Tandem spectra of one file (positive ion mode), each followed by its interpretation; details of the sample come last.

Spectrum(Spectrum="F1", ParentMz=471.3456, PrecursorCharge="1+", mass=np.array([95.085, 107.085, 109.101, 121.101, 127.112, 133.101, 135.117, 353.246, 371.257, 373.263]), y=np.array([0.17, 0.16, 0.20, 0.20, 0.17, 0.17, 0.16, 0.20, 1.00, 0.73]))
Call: Ion formula C30H47O4+; adduct and structure open. tR 12.8 min.

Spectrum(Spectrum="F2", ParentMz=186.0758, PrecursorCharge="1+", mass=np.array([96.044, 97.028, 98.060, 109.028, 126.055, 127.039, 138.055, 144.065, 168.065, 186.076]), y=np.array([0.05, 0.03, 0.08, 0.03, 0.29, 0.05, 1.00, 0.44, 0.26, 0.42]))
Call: Ion formula C8H12NO4+; adduct and structure open. tR 12.7 min.

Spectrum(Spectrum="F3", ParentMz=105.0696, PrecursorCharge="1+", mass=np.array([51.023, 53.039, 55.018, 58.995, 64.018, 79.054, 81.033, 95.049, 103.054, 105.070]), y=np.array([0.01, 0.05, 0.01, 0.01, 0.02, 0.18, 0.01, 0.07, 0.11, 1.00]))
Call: Ion formula C8H9+; adduct and structure open. May be an in-source fragment. tR 12.8 min.

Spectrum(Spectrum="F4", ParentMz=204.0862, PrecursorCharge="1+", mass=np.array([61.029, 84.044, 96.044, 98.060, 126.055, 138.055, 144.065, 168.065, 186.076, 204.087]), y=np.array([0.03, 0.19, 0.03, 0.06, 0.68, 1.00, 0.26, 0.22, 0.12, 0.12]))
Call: Ion formula C8H14NO5+; adduct and structure open. Class: Organooxygen compounds. tR 12.7 min.

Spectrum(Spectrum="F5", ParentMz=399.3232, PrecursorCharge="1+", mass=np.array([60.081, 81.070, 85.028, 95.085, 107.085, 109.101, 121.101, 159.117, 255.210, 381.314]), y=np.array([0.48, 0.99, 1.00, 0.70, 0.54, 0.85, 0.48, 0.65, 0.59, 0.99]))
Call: Ion formula C27H43O2+; adduct and structure open. tR 12.8 min.

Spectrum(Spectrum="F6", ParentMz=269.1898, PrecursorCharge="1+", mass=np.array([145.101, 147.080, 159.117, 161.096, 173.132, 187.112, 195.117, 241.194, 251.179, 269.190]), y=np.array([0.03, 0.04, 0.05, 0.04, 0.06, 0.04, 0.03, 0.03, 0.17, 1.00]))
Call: Level 3: related to the [M+H-H2O]+ ion of Dehydroepiandrosterone, CC12CCC3C(CC=C4CC(O)CCC43C)C1CCC2=O, with -H2 (-2.0157 Da). (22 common, 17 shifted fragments) Ion formula C19H25O+. Treat the relationship as a lead only. tR 12.8 min.

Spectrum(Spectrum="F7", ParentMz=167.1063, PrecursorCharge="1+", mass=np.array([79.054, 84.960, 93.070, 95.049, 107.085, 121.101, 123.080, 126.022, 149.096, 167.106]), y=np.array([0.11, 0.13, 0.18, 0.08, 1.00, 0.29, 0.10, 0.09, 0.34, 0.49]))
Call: Ion formula C10H15O2+; adduct and structure open. tR 12.7 min.

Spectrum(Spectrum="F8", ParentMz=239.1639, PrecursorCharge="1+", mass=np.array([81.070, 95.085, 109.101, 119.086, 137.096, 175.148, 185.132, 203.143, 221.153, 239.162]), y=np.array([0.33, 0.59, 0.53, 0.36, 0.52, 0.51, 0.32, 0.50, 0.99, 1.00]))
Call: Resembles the [M+H]+ spectrum of 1-methyl-4-(6-methylhept-5-en-2-yl)-2,3-dioxabicyclo[2.2.2]oct-5-ene (CC(C)=CCCC(C)C12C=CC(C)(CC1)OO2, m/z 237.1849); the precursor differs by +O -CH2. (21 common, 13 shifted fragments) Likely C14H22O3, observed as [M+H]+. The formula is firmer than the structure. tR 12.8 min.

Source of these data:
Source: Homo sapiens
This injection: material: meconium; method: LC-MS/MS positive, data-dependent MS2 setting IE2
Title: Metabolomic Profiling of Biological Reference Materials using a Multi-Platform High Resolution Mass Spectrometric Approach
Keywords: Metabolomics, Biofluid
Repository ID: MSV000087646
